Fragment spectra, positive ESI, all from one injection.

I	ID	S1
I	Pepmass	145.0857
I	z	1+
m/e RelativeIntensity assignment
85.0647 100.00 C5H9O+ (C2H4O2 lost)
100.0756 88.23
85.0283 65.58 C4H5O2+ (C3H8O lost)
103.0387 56.64 C4H7O3+ (C3H6 lost)
81.0698 39.14 C6H9+ (CH2O2 + H2O lost)
103.9554 33.57
104.0084 25.81
84.9596 25.66
122.0187 22.36
127.0387 21.23
127.0748 20.81 C7H11O2+ (H2O lost)
99.0439 20.30 C5H7O2+ (C2H6O lost)
59.0491 14.25 C3H7O+ (C4H6O2 lost)
69.0333 14.14 C4H5O+ (C3H8O2 lost)
82.0648 12.73
126.9718 12.37
55.0543 10.79 C4H7+ (C3H6O3 lost)
71.0489 10.40 C4H7O+ (C3H6O2 lost)
67.0539 10.27 C5H7+ (C2H6O3 lost)
121.9657 10.08
75.0258 9.92
128.0703 9.74
117.0695 6.05
109.0649 5.30 C7H9O+ (2 H2O lost)
96.0325 4.79
97.0283 4.74 C5H5O2+ (C2H8O lost)
85.9451 4.65
99.0799 4.42 C6H11O+ (CH2O2 lost)
98.0599 4.42
145.0838 4.41
102.0370 4.38
83.0856 3.81
127.1110 3.18
56.9649 3.18
110.0084 2.79
62.9290 2.51
$$$$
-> Ion C7H13O3+, likely [M+H]+ of C7H12O3; structure open. Elutes at 131 s.

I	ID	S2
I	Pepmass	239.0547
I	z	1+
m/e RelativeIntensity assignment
105.0334 100.00 C7H5O+
163.0751 66.70
59.0494 26.15 C3H7O+
89.0596 23.12
113.0231 12.95 C5H5O3+
140.0465 7.10
95.0126 6.98 C5H3O2+
81.0335 6.09 C5H5O+
91.0538 5.94 C7H7+
181.0491 5.62 C9H9O4+ (C2H2O2 lost)
221.0834 4.84
95.0491 4.76 C6H7O+
139.0390 4.64 C7H7O3+
153.0183 4.38 C7H5O4+ (C4H6O2 lost)
133.0859 4.15
157.0501 3.87
194.0814 3.85
97.0279 3.76
158.8761 3.34
207.0289 3.25
95.0851 3.19
87.0441 3.18
56.9649 2.90
194.2350 2.77
102.0545 2.70
103.0759 2.58
81.0695 2.53
77.0888 2.47
$$$$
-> Ion formula probably C11H11O6+. Elutes at 141 s.
Chance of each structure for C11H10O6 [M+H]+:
- 2-(benzoyloxy)butanedioic acid, O=C(O)CC(OC(=O)c1ccccc1)C(=O)O: 0.19
- none of these: 0.81

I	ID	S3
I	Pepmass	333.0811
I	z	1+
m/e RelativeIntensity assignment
153.0181 100.00 C7H5O4+
171.0286 10.49 C7H7O5+
127.0388 10.05 C6H7O3+
85.0283 5.22 C4H5O2+
81.0334 5.13 C5H5O+
154.0214 3.91
109.0284 3.46
297.0598 2.77
97.0284 2.23
69.0335 1.87
125.0232 1.44
$$$$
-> Ion C13H17O10+, likely [M+H]+ of C13H16O10; structure open. Elutes at 132 s.

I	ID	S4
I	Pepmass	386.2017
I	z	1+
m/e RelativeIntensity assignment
85.0283 100.00 C4H5O2+
71.0491 69.87 C4H7O+
129.0544 31.49 C6H9O3+
83.0490 16.50 C5H7O+
57.0337 13.46 C3H5O+
97.0283 9.36 C5H5O2+
167.0702 7.68 C9H11O3+
129.0181 7.03 C5H5O4+
145.0495 6.09 C6H9O4+
127.0386 5.65 C6H7O3+
111.0439 3.49
139.0024 3.24
69.0335 2.90
75.0438 2.30
111.0076 2.17
157.0125 2.15
87.0442 2.12
99.0439 2.07
109.0288 2.07
203.0175 1.91
177.0542 1.85
238.9401 1.77
155.9553 1.55
115.0396 1.39
73.0281 1.28
72.0521 1.21
$$$$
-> Ion C15H32NO10+, likely [M+NH4]+ of C15H28O10; structure open. Likely class: Organooxygen compounds. Elutes at 110 s.
Chance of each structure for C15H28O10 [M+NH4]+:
- CC(C)OC1OC(COC2OC(C)C(O)C(O)C2O)C(O)C(O)C1O: 0.21
- CCCOC1OC(COC2OC(C)C(O)C(O)C2O)C(O)C(O)C1O (in silico): 0.05
- none of these: 0.74

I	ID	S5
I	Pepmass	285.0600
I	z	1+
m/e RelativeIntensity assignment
153.0180 100.00 C7H5O4+
69.0334 13.29 C4H5O+
253.0858 13.28
161.0960 6.77
98.9839 6.70
97.0286 5.84 C5H5O2+
160.9767 5.61
62.9996 4.96
124.9996 4.80
127.0388 4.56 C6H7O3+
71.0128 4.39 C3H3O2+
115.0391 3.76
71.0854 3.63
112.1211 3.46
191.0706 3.33
263.2526 3.31
87.0438 3.30
137.9782 3.28
228.8745 3.28
108.8592 3.21
204.9242 3.03
258.1245 3.03
209.1383 2.99
163.0748 2.98
69.0091 2.59
$$$$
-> The ion is C12H13O8+. Elutes at 133 s.
Chance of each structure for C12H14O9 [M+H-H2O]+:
- O=C(OCC1OC(O)C(O)C1O)c1cc(O)c(O)c(O)c1 (in silico): 0.14
- O=C(OC1C(O)OCC(O)C1O)c1cc(O)c(O)c(O)c1: 0.07
- O=C(OC1COC(O)C(O)C1O)c1cc(O)c(O)c(O)c1 (in silico): 0.06
- none of these: 0.73

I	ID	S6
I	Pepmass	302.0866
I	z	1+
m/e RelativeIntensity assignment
140.0341 100.00 C6H6NO3+
167.0702 25.27 C9H11O3+
177.0545 12.94 C10H9O3+
153.0179 11.16 C7H5O4+
122.0236 9.72 C6H4NO2+
85.0283 6.46 C4H5O2+
168.0737 4.37
149.0596 4.25 C9H9O2+
209.0808 3.67
97.0282 3.30
137.0595 2.88
141.0376 2.85
69.0334 1.69
98.9751 1.65
121.0643 1.60
178.0581 1.54
159.0439 1.32
113.0344 1.15
250.0225 1.12
131.0488 1.06
$$$$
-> Ion C12H16NO8+, likely [M+H]+ of C12H15NO8; structure open. Elutes at 114 s.
Chance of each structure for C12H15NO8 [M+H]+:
- O=C(O)c1cn(C2OC(CO)C(O)C(O)C2O)ccc1=O (in silico): 0.10
- O=C(O)c1cnccc1OC1OC(CO)C(O)C(O)C1O: 0.07
- none of these: 0.83

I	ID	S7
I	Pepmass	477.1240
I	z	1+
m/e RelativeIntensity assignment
153.0181 100.00 C7H5O4+
171.0283 14.54 C7H7O5+
167.0703 11.35 C9H11O3+
209.0810 7.13 C11H13O4+
177.0549 7.11 C10H9O3+
127.0388 5.95 C6H7O3+
297.0595 5.74 C13H13O8+
97.0281 4.99 C5H5O2+
81.0332 4.22 C5H5O+
227.0912 3.96
179.0691 3.58
85.0281 3.52
386.6829 3.48
276.0740 3.41
109.0282 3.34
154.0221 3.32
$$$$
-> The ion is C19H25O14+. Elutes at 110 s.

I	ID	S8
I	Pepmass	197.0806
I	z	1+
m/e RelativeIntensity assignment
137.0596 100.00 C8H9O2+ (C2H4O2 lost)
109.0647 33.08 C7H9O+ (C3H4O3 lost)
165.0544 20.51 C9H9O3+ (CH4O lost)
133.0282 11.22
197.0807 10.39 C10H13O4+ (precursor)
91.0542 10.12 C7H7+
151.0388 8.86 C8H7O3+ (C2H6O lost)
73.0284 7.47 C3H5O2+
138.0628 5.75
81.0698 5.61 C6H9+
119.0492 5.32 C8H7O+ (C2H6O3 lost)
147.0440 4.82 C9H7O2+ (CH6O2 lost)
179.0699 3.96 C10H11O3+ (H2O lost)
79.0545 3.64 C6H7+
125.0598 2.82 C7H9O2+ (C3H4O2 lost)
95.0854 2.80
113.9636 2.65
95.0490 2.55 C6H7O+
135.0439 2.45
167.0701 2.43
107.0490 2.27 C7H7O+ (C3H6O3 lost)
85.0280 2.06
105.0334 1.29
157.0837 1.19
110.0679 1.08
139.0347 1.06
153.0533 1.02
$$$$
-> Level 3: related to the [M+H]+ ion of 1-(2,4-dihydroxy-5-methylphenyl)-2-(4-methylphenoxy)ethanone, Cc1ccc(OCC(=O)c2cc(C)c(O)cc2O)cc1, with -C6H4 (-76.0313 Da). 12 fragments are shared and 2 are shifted. That gives C10H12O4 ([M+H]+). Treat the relationship as a lead only. Elutes at 128 s.

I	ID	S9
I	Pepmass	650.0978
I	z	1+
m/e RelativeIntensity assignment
277.0334 100.00 C13H9O7+
439.0313 47.85
276.0258 45.63 C13H8O7+•
275.0188 30.15 C13H7O7+
247.0232 29.71 C12H7O6+
195.0289 22.46 C9H7O5+
469.0401 22.06 C22H13O12+
85.0283 11.49 C4H5O2+
451.0327 10.80 C15H15O16+
259.0246 10.54 C13H7O6+
437.0146 9.45
97.0284 8.11 C5H5O2+
493.0367 6.40 C24H13O12+
433.0635 6.34
395.0353 6.09
463.0276 6.06
133.1263 5.60
69.0333 5.53 C4H5O+
373.3253 5.30
$$$$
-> The ion is C27H24NO18+. Likely class: Tannins. Elutes at 104 s.

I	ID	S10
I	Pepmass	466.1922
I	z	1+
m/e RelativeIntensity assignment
85.0283 100.00 C4H5O2+
71.0491 78.12 C4H7O+
129.0547 34.18 C6H9O3+
153.0182 29.15
141.0545 15.89 C7H9O3+
109.0285 12.94 C6H5O2+
57.0336 11.13 C3H5O+
165.0546 9.85 C9H9O3+
83.0491 9.33 C5H7O+
207.0652 7.24 C11H11O4+
153.0541 6.66 C8H9O3+
97.0285 6.13 C5H5O2+
266.9576 3.98
127.0386 3.93 C6H7O3+
303.0143 3.50
111.0439 3.33 C6H7O2+
177.0552 2.60 C10H9O3+
268.9594 2.56
171.0287 2.29
75.0444 2.12 C3H7O2+
371.8151 2.11
81.0334 2.01 C5H5O+
413.1134 2.00
275.0707 1.83
146.0816 1.82 C6H12NO3+
216.7767 1.55
57.0500 1.51
$$$$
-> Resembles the [M+NH4]+ spectrum of Hexopyranoside, 3,4-dimethoxyphenyl 6-O-(6-deoxy-alpha-L-mannopyranosyl)- (COc1ccc(OC2OC(COC3OC(C)C(O)C(O)C3O)C(O)C(O)C2O)cc1OC, m/z 480.2076); the precursor differs by -CH2. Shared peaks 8, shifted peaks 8. Ion C19H32NO12+, neutral C19H28O12. The scaffold is a hypothesis. Elutes at 130 s.

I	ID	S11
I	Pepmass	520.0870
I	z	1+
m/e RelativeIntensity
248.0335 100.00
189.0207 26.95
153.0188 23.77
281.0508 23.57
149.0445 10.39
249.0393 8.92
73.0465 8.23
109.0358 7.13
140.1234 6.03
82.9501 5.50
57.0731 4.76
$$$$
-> Not annotated. Elutes at 124 s.

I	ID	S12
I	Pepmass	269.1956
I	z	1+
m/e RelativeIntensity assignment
59.0493 100.00 C3H7O+
117.0907 12.12 C6H13O2+
153.0180 10.08
73.0646 5.84 C4H9O+
89.0594 5.67 C4H9O2+
135.1012 5.58 C6H15O3+
177.0909 4.86
195.1016 4.23
158.9964 4.21
167.0695 2.50
237.8922 1.23
95.0856 1.14
98.9750 1.12
177.0169 1.08
267.0645 1.07
136.9314 1.03
$$$$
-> The ion is C12H29O6+. Likely class: Organooxygen compounds. Elutes at 120 s.

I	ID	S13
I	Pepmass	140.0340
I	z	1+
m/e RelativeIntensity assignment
140.0340 100.00 C6H6NO3+ (precursor)
112.0391 51.51 C5H6NO2+ (CO lost)
122.0235 27.25 C6H4NO2+ (H2O lost)
68.9971 10.03 C3HO2+ (C3H5NO lost)
98.9839 4.34
111.0074 3.46 C5H3O3+ (CH3N lost)
95.0854 3.30
111.0438 2.97
94.0285 2.76 C5H4NO+ (CH2O2 lost)
98.9611 2.53
113.0426 2.33
81.0696 1.97
83.0491 1.65
67.0542 1.59
95.0490 1.58
93.0333 1.46
116.9717 1.44
123.0268 1.35
97.0646 1.33
93.0697 1.29
81.0333 1.09
126.9717 0.96
121.1009 0.89
123.0802 0.86
79.0539 0.81
65.0385 0.54
123.0074 0.52
$$$$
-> Ion C6H6NO3+, likely [M+H]+ of C6H5NO3; structure open. Elutes at 109 s.
Chance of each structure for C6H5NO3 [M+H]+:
- 5-Hydroxypicolinic acid, O=C(O)c1ccc(O)cn1: 0.16
- 2-oxo-3H-pyridine-6-carboxylic acid, O=C1CC=CC(C(=O)O)=N1: 0.03
- none of these: 0.81

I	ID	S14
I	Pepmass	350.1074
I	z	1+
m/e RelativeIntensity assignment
153.0179 100.00 C7H5O4+
297.0598 18.12 C13H13O8+ (2 H2O + NH3 lost)
171.0284 13.29 C7H7O5+
127.0387 7.65 C6H7O3+
81.0333 7.26 C5H5O+
97.0282 5.13 C5H5O2+
154.0212 3.71
109.0282 3.61
85.0283 2.31
69.0335 2.22
315.0698 2.04
298.0631 1.32
99.0438 1.18
$$$$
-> The ion is C13H20NO10+. Likely class: Benzene and substituted derivatives. Elutes at 114 s.

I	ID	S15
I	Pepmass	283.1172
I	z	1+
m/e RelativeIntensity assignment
179.0701 100.00 C10H11O3+
167.0703 64.45 C9H11O3+
153.0182 45.73 C7H5O4+
181.0862 42.60 C10H13O3+
149.0598 38.75 C9H9O2+
121.0650 10.38 C8H9O+
151.0755 10.29 C9H11O2+
161.0957 9.33 C11H13O+
211.0595 9.12 C10H11O5+ (C4H8O lost)
91.0542 8.96 C7H7+
218.9147 7.81
166.0622 7.26
261.7258 6.76
57.0700 5.65 C4H9+
72.9308 5.50
$$$$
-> The ion is C14H19O6+. Elutes at 130 s.

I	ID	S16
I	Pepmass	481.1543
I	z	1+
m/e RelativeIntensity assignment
153.0180 100.00 C7H5O4+
137.0594 26.32 C8H9O2+
171.0286 14.28 C7H7O5+
127.0388 9.74 C6H7O3+
85.0286 8.00 C4H5O2+
154.0215 6.01
138.0634 4.70
97.0279 4.15 C5H5O2+
303.0118 4.03
297.0619 3.42
278.2205 3.42
71.0490 2.96
69.0332 2.93
86.9771 2.67
57.0468 2.64
172.1654 2.41
$$$$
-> Ion C19H29O14+, likely [M+H]+ of C19H28O14; structure open. Elutes at 126 s.

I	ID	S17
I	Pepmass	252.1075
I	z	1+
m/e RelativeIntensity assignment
120.0569 100.00 C8H8O+•
149.0233 67.04 C8H5O3+
175.0601 60.89 C7H11O5+ (C2H7NO2 lost)
97.0283 48.61 C5H5O2+
59.0493 25.29 C3H7O+
153.0179 13.22 C7H5O4+ (C2H13NO3 lost)
69.0335 13.18 C4H5O+
163.0745 12.48
111.0438 11.87 C6H7O2+
101.0597 11.04 C5H9O2+
125.0232 10.49 C6H5O3+
61.0398 10.46
153.0542 10.19 C8H9O3+ (CH9NO4 lost)
150.0262 9.87
167.0705 9.19
87.0436 8.61 C4H7O2+
139.0388 7.56 C7H7O3+
129.0545 7.20 C6H9O3+
206.0824 7.13
121.0601 7.04
85.0283 6.95 C4H5O2+
152.0462 6.78
105.0330 6.77 C7H5O+
83.0494 6.52 C5H7O+
113.0231 6.48 C5H5O3+
79.9155 6.44
118.0315 5.80
81.0334 5.69 C5H5O+
73.0282 5.29 C3H5O2+
$$$$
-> Ion C9H18NO7+, likely [M+NH4]+ of C9H14O7; structure open. Elutes at 112 s.

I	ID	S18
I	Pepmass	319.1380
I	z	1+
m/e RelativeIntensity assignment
167.0701 100.00 C9H11O3+
177.0544 61.87
209.0805 23.91 C11H13O4+
153.0180 23.62 C7H5O4+
149.0596 21.03 C9H9O2+
121.0645 8.69 C8H9O+
159.0443 7.78 C10H7O2+
137.0595 7.46 C8H9O2+
109.0284 7.31 C6H5O2+
131.0491 7.26 C9H7O+
165.0547 4.46 C9H9O3+
154.0216 4.16
191.0703 3.62
157.0498 3.56
168.0737 3.50
227.0907 3.38
153.0544 2.88
203.0706 2.85
178.0584 2.77
195.0643 2.71
155.0226 2.65
197.9613 2.54
141.0546 2.28
196.8077 2.16
148.8639 2.02
151.0359 2.02
107.0487 1.92
315.1725 1.86
77.9924 1.81
150.0626 1.70
172.0329 1.69
80.9031 1.58
73.8807 1.55
91.1216 1.50
$$$$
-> Ion C14H23O8+, likely [M+H]+ of C14H22O8; structure open. Elutes at 114 s.

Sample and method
Organisms in the study include: Bacteria, Fungi
MS platform: Q Exactive Plus
Extract: 50% methanol soak
Method: reverse phase LC-MS/MS, Q Exactive Plus
Material: wood shavings extract
Data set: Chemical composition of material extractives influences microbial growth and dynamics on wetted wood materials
